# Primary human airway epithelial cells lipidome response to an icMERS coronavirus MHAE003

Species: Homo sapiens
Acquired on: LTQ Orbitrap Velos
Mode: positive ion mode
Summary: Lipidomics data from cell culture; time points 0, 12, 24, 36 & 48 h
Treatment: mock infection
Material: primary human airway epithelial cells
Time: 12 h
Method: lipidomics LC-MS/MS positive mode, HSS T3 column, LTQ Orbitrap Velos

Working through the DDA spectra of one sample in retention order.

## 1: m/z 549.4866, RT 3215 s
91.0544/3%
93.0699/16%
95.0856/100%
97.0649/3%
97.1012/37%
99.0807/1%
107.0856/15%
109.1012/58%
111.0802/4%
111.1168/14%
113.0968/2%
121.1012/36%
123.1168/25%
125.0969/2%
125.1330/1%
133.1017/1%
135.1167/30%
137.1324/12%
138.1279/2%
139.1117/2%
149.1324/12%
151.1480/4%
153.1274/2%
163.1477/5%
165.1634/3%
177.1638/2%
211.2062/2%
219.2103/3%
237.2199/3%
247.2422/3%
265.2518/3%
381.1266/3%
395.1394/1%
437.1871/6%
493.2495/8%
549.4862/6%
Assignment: Ion C35H65O4+, likely [M+H-H2O]+ of C35H66O5; structure open. Likely class: Glycerolipids.
Peak assignments: 93.0699 C7H9+; 95.0856 C7H11+; 97.1012 C7H13+; 107.0856 C8H11+; 109.1012 C8H13+; 111.0802 C7H11O+; 111.1168 C8H15+; 121.1012 C9H13+; 123.1168 C9H15+; 135.1167 C10H15+; 137.1324 C10H17+; 149.1324 C11H17+; 163.1477 C12H19+; 549.4862 C35H65O4+ (precursor)

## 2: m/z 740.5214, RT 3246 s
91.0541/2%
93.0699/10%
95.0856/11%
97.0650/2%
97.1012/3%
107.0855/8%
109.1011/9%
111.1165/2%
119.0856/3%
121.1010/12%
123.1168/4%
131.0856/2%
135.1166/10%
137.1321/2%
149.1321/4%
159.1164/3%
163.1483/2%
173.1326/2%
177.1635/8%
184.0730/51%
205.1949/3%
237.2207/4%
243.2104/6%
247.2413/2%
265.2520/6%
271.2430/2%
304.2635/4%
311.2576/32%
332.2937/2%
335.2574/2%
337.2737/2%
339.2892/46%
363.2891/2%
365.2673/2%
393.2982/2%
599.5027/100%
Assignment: Ion formula C41H75NO8P+; adduct and structure open. Likely class: Glycerophospholipids.
Peak assignments: 93.0699 C7H9+; 95.0856 C7H11+; 107.0855 C8H11+; 109.1011 C8H13+; 121.1010 C9H13+; 123.1168 C9H15+; 135.1166 C10H15+; 149.1321 C11H17+; 177.1635 C13H21+; 184.0730 C5H15NO4P+; 243.2104 C18H27+; 265.2520 C18H33O+; 304.2635 C20H34NO+; 311.2576 C19H35O3+; 339.2892 C21H39O3+; 599.5027 C39H67O4+ (loss of C2H8NO4P)

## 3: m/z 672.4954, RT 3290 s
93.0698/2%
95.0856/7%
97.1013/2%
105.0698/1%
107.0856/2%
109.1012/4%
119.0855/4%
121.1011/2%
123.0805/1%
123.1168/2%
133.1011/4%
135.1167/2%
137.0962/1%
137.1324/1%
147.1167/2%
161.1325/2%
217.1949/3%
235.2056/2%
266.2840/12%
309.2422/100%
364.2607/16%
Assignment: Ion formula C37H71NO7P+; adduct and structure open. Likely class: Glycerophospholipids.
Peak assignments: 95.0856 C7H11+; 109.1012 C8H13+; 266.2840 C18H36N+; 309.2422 C19H33O3+

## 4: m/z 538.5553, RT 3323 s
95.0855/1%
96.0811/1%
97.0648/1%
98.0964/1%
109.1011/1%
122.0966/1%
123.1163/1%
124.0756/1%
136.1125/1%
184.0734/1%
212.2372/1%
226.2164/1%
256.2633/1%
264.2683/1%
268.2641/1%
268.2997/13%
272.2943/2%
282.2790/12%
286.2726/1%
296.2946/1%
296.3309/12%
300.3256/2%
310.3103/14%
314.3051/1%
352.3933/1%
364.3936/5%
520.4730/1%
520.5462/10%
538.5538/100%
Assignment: Ion C35H72NO2+, likely [M+H]+ of C35H71NO2; structure open.
Peak assignments: 95.0855 C7H11+; 97.0648 C6H9O+; 98.0964 C6H12N+; 109.1011 C8H13+; 122.0966 C8H12N+; 212.2372 C14H30N+; 256.2633 C16H34NO+; 264.2683 C18H34N+; 268.2641 C17H34NO+; 268.2997 C18H38N+; 272.2943 C17H38NO+; 282.2790 C18H36NO+; 286.2726 C17H36NO2+; 296.2946 C19H38NO+; 296.3309 C20H42N+; 300.3256 C19H42NO+; 310.3103 C20H40NO+; 314.3051 C19H40NO2+; 352.3933 C24H50N+ (loss of C11H22O2); 364.3936 C25H50N+ (loss of C10H22O2); 520.5462 C35H70NO+ (loss of H2O); 538.5538 C35H72NO2+ (precursor)

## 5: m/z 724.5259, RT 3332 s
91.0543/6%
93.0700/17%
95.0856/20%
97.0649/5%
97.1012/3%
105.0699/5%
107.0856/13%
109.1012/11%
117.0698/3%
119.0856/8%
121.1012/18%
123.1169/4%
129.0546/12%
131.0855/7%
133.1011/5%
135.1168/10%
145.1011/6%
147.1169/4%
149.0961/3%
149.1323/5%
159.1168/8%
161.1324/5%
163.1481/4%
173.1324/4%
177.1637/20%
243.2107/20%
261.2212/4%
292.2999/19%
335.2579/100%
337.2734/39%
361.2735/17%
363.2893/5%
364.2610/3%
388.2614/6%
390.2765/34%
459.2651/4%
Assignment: Ion formula C41H75NO7P+; adduct and structure open. Likely class: Glycerophospholipids.
Peak assignments: 91.0543 C7H7+; 93.0700 C7H9+; 95.0856 C7H11+; 97.0649 C6H9O+; 105.0699 C8H9+; 107.0856 C8H11+; 109.1012 C8H13+; 119.0856 C9H11+; 121.1012 C9H13+; 129.0546 C6H9O3+; 131.0855 C10H11+; 133.1011 C10H13+; 135.1168 C10H15+; 145.1011 C11H13+; 149.1323 C11H17+; 159.1168 C12H15+; 161.1324 C12H17+; 177.1637 C13H21+; 243.2107 C18H27+; 261.2212 C18H29O+; 292.2999 C20H38N+; 335.2579 C21H35O3+; 337.2734 C21H37O3+; 361.2735 C23H37O3+; 363.2893 C23H39O3+

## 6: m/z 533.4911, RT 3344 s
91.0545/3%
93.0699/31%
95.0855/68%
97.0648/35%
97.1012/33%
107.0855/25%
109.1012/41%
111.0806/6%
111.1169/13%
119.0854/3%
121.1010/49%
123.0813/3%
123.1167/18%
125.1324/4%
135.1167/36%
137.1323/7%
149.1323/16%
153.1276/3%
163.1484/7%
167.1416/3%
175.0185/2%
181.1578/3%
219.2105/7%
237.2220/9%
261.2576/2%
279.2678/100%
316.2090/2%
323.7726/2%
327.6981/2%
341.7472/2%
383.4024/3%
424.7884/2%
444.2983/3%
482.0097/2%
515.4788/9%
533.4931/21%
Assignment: Ion formula C35H65O3+; adduct and structure open.
Peak assignments: 93.0699 C7H9+; 95.0855 C7H11+; 97.0648 C6H9O+; 97.1012 C7H13+; 107.0855 C8H11+; 109.1012 C8H13+; 111.0806 C7H11O+; 111.1169 C8H15+; 121.1010 C9H13+; 123.1167 C9H15+; 135.1167 C10H15+; 137.1323 C10H17+; 149.1323 C11H17+; 163.1484 C12H19+; 219.2105 C16H27+; 237.2220 C16H29O+; 279.2678 C19H35O+; 515.4788 C35H63O2+ (loss of H2O); 533.4931 C35H65O3+ (precursor)

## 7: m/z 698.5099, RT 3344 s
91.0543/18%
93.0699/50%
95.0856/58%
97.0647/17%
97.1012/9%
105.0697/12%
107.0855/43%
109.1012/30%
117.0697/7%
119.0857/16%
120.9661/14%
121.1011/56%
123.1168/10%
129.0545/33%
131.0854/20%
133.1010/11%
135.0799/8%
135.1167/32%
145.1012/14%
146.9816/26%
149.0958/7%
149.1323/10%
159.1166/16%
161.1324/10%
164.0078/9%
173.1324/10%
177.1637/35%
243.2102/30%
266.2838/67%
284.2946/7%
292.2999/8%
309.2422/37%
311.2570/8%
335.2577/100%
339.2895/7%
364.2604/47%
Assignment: Ion formula C39H73NO7P+; adduct and structure open. Likely class: Glycerophospholipids.
Peak assignments: 91.0543 C7H7+; 93.0699 C7H9+; 95.0856 C7H11+; 97.0647 C6H9O+; 97.1012 C7H13+; 105.0697 C8H9+; 107.0855 C8H11+; 109.1012 C8H13+; 117.0697 C9H9+; 119.0857 C9H11+; 121.1011 C9H13+; 123.1168 C9H15+; 129.0545 C6H9O3+; 131.0854 C10H11+; 133.1010 C10H13+; 135.0799 C9H11O+; 135.1167 C10H15+; 145.1012 C11H13+; 149.0958 C10H13O+; 149.1323 C11H17+; 159.1166 C12H15+; 161.1324 C12H17+; 173.1324 C13H17+; 177.1637 C13H21+; 243.2102 C18H27+; 266.2838 C18H36N+; 284.2946 C18H38NO+; 292.2999 C20H38N+; 309.2422 C19H33O3+; 311.2570 C19H35O3+; 335.2577 C21H35O3+; 339.2895 C21H39O3+; 364.2604 C18H39NO4P+

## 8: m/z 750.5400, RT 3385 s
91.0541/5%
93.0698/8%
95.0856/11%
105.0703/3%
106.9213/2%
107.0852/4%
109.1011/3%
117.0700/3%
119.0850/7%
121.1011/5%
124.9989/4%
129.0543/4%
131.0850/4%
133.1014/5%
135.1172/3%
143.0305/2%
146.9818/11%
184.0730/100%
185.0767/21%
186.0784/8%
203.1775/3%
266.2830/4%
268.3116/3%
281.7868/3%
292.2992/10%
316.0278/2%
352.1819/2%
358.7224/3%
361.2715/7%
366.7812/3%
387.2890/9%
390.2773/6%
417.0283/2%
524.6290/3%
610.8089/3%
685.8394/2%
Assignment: Ion formula C43H77NO7P+; adduct and structure open. Likely class: Glycerophospholipids.
Peak assignments: 91.0541 C7H7+; 93.0698 C7H9+; 95.0856 C7H11+; 119.0850 C9H11+; 121.1011 C9H13+; 124.9989 C2H6O4P+; 131.0850 C10H11+; 133.1014 C10H13+; 184.0730 C5H15NO4P+; 266.2830 C18H36N+; 292.2992 C20H38N+; 361.2715 C23H37O3+; 387.2890 C25H39O3+

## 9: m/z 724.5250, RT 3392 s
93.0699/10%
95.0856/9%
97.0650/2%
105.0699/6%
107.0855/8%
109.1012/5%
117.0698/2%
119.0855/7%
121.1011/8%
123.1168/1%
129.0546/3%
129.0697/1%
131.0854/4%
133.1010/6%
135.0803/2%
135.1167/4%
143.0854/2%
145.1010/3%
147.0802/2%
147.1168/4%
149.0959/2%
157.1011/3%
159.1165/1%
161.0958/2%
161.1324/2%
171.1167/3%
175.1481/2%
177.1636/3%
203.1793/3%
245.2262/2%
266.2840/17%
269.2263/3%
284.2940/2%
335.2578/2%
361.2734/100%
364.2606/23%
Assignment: Ion formula C41H75NO7P+; adduct and structure open. Likely class: Glycerophospholipids.
Peak assignments: 93.0699 C7H9+; 95.0856 C7H11+; 105.0699 C8H9+; 107.0855 C8H11+; 109.1012 C8H13+; 119.0855 C9H11+; 121.1011 C9H13+; 131.0854 C10H11+; 133.1010 C10H13+; 135.1167 C10H15+; 266.2840 C18H36N+; 361.2734 C23H37O3+

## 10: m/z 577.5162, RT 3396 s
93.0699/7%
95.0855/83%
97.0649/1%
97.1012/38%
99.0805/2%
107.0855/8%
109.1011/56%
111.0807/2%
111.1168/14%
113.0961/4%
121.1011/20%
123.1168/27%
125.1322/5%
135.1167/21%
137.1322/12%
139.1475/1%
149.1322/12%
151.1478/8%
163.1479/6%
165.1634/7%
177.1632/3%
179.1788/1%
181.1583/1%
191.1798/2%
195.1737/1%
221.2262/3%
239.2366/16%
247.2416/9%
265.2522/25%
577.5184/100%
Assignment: Ion formula C37H69O4+; adduct and structure open. Likely class: Glycerolipids.
Peak assignments: 93.0699 C7H9+; 95.0855 C7H11+; 97.1012 C7H13+; 107.0855 C8H11+; 109.1011 C8H13+; 111.1168 C8H15+; 113.0961 C7H13O+; 121.1011 C9H13+; 123.1168 C9H15+; 125.1322 C9H17+; 135.1167 C10H15+; 137.1322 C10H17+; 149.1322 C11H17+; 151.1478 C11H19+; 163.1479 C12H19+; 165.1634 C12H21+; 239.2366 C16H31O+; 247.2416 C18H31+; 265.2522 C18H33O+; 577.5184 C37H69O4+ (precursor)

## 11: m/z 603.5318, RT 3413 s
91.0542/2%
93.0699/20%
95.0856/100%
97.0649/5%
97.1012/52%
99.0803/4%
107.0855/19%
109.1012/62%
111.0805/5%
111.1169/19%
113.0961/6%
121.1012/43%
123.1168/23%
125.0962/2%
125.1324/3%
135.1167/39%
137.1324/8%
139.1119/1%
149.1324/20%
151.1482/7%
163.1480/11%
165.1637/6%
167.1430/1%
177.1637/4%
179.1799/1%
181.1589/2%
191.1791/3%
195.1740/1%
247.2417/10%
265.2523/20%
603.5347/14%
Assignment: Ion formula C39H71O4+; adduct and structure open. Likely class: Glycerolipids.
Peak assignments: 93.0699 C7H9+; 95.0856 C7H11+; 97.0649 C6H9O+; 97.1012 C7H13+; 107.0855 C8H11+; 109.1012 C8H13+; 111.0805 C7H11O+; 111.1169 C8H15+; 113.0961 C7H13O+; 121.1012 C9H13+; 123.1168 C9H15+; 135.1167 C10H15+; 137.1324 C10H17+; 149.1324 C11H17+; 151.1482 C11H19+; 163.1480 C12H19+; 165.1637 C12H21+; 247.2417 C18H31+; 265.2523 C18H33O+; 603.5347 C39H71O4+ (precursor)

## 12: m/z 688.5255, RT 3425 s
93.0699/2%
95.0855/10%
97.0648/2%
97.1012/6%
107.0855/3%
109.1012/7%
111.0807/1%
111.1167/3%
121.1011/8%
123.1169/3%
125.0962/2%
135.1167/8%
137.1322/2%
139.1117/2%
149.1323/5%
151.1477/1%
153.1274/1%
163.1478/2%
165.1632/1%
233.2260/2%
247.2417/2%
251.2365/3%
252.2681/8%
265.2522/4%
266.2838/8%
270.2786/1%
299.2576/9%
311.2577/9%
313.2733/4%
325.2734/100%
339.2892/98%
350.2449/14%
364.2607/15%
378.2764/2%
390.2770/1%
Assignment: Ion C38H75NO7P+, likely [M+H]+ of C38H74NO7P; structure open. Likely class: Glycerophospholipids.
Peak assignments: 95.0855 C7H11+; 97.1012 C7H13+; 109.1012 C8H13+; 121.1011 C9H13+; 135.1167 C10H15+; 149.1323 C11H17+; 252.2681 C17H34N+; 266.2838 C18H36N+; 299.2576 C18H35O3+; 311.2577 C19H35O3+; 313.2733 C19H37O3+; 325.2734 C20H37O3+; 339.2892 C21H39O3+; 350.2449 C17H37NO4P+

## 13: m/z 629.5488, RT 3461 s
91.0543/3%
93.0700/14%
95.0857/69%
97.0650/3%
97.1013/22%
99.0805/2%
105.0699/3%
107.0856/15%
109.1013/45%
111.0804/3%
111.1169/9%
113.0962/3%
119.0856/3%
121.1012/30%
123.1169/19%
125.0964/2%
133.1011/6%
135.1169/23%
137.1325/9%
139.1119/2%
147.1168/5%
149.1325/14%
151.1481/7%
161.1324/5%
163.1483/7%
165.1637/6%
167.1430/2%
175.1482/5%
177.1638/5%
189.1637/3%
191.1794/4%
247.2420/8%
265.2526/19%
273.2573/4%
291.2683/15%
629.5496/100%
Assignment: Best ion formula, uncertain: C41H73O4+.
Peak assignments: 91.0543 C7H7+; 93.0700 C7H9+; 95.0857 C7H11+; 97.0650 C6H9O+; 97.1013 C7H13+; 105.0699 C8H9+; 107.0856 C8H11+; 109.1013 C8H13+; 111.0804 C7H11O+; 111.1169 C8H15+; 113.0962 C7H13O+; 119.0856 C9H11+; 121.1012 C9H13+; 123.1169 C9H15+; 133.1011 C10H13+; 135.1169 C10H15+; 137.1325 C10H17+; 147.1168 C11H15+; 149.1325 C11H17+; 151.1481 C11H19+; 161.1324 C12H17+; 163.1483 C12H19+; 165.1637 C12H21+; 175.1482 C13H19+; 177.1638 C13H21+; 189.1637 C14H21+; 191.1794 C14H23+; 247.2420 C18H31+; 265.2526 C18H33O+; 273.2573 C20H33+; 291.2683 C20H35O+; 629.5496 C41H73O4+ (precursor)

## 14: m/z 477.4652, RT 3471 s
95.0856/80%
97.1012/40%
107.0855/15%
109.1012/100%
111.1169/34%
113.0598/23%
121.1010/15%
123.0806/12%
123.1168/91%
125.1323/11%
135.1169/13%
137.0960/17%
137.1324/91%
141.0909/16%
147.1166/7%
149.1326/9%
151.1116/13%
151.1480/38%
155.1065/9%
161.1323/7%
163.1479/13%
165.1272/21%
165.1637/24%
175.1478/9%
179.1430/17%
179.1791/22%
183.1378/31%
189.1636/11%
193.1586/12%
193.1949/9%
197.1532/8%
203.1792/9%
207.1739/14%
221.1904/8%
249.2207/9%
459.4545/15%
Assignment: Ion formula C32H61O2+; adduct and structure open.
Peak assignments: 95.0856 C7H11+; 97.1012 C7H13+; 107.0855 C8H11+; 109.1012 C8H13+; 111.1169 C8H15+; 113.0598 C6H9O2+; 121.1010 C9H13+; 123.0806 C8H11O+; 123.1168 C9H15+; 125.1323 C9H17+; 135.1169 C10H15+; 137.0960 C9H13O+; 137.1324 C10H17+; 141.0909 C8H13O2+; 147.1166 C11H15+; 149.1326 C11H17+; 151.1116 C10H15O+; 151.1480 C11H19+; 155.1065 C9H15O2+; 161.1323 C12H17+; 163.1479 C12H19+; 165.1272 C11H17O+; 165.1637 C12H21+; 175.1478 C13H19+; 179.1430 C12H19O+; 179.1791 C13H23+; 183.1378 C11H19O2+; 189.1636 C14H21+; 193.1586 C13H21O+; 193.1949 C14H25+; 197.1532 C12H21O2+; 203.1792 C15H23+; 207.1739 C14H23O+; 221.1904 C15H25O+; 249.2207 C17H29O+; 459.4545 C32H59O+ (loss of H2O)

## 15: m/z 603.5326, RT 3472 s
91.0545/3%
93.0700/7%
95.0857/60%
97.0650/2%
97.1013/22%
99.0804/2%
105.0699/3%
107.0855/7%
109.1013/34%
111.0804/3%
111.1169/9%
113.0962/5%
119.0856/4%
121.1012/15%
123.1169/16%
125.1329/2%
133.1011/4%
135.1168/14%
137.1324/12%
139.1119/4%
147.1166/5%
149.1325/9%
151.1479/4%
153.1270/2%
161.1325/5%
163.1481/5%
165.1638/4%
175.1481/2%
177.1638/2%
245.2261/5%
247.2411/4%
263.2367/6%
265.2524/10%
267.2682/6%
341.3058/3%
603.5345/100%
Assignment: Ion C39H71O4+, likely [M+H-H2O]+ of C39H72O5; structure open. Likely class: Glycerolipids.
Peak assignments: 91.0545 C7H7+; 93.0700 C7H9+; 95.0857 C7H11+; 97.1013 C7H13+; 105.0699 C8H9+; 107.0855 C8H11+; 109.1013 C8H13+; 111.0804 C7H11O+; 111.1169 C8H15+; 113.0962 C7H13O+; 119.0856 C9H11+; 121.1012 C9H13+; 123.1169 C9H15+; 133.1011 C10H13+; 135.1168 C10H15+; 137.1324 C10H17+; 139.1119 C9H15O+; 147.1166 C11H15+; 149.1325 C11H17+; 151.1479 C11H19+; 153.1270 C10H17O+; 161.1325 C12H17+; 163.1481 C12H19+; 165.1638 C12H21+; 245.2261 C18H29+; 247.2411 C18H31+; 263.2367 C18H31O+; 265.2524 C18H33O+; 267.2682 C18H35O+; 341.3058 C21H41O3+; 603.5345 C39H71O4+ (precursor)

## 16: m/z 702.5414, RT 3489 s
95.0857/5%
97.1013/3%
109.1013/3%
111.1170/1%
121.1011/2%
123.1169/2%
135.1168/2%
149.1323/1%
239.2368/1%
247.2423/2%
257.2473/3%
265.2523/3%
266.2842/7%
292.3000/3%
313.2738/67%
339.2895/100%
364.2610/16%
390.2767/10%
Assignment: Ion formula C39H77NO7P+; adduct and structure open. Likely class: Glycerophospholipids.
Peak assignments: 95.0857 C7H11+; 266.2842 C18H36N+; 313.2738 C19H37O3+; 339.2895 C21H39O3+; 390.2767 C20H41NO4P+

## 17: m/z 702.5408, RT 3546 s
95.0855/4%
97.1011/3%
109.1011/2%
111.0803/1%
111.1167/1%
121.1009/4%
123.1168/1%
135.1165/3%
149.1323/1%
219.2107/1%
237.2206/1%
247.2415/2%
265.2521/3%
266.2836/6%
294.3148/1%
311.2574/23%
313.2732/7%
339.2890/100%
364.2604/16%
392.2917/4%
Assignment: Ion C39H77NO7P+, likely [M+H]+ of C39H76NO7P; structure open. Likely class: Glycerophospholipids.
Peak assignments: 266.2836 C18H36N+; 311.2574 C19H35O3+; 313.2732 C19H37O3+; 339.2890 C21H39O3+; 364.2604 C18H39NO4P+; 392.2917 C20H43NO4P+

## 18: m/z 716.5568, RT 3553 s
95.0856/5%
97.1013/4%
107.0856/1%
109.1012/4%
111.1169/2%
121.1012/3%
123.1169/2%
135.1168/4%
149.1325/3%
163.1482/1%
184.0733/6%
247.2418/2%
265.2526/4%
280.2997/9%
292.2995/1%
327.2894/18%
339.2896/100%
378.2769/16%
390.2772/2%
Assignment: Ion formula C40H79NO7P+; adduct and structure open. Likely class: Glycerophospholipids.
Peak assignments: 95.0856 C7H11+; 109.1012 C8H13+; 184.0733 C5H15NO4P+; 280.2997 C19H38N+; 327.2894 C20H39O3+; 339.2896 C21H39O3+
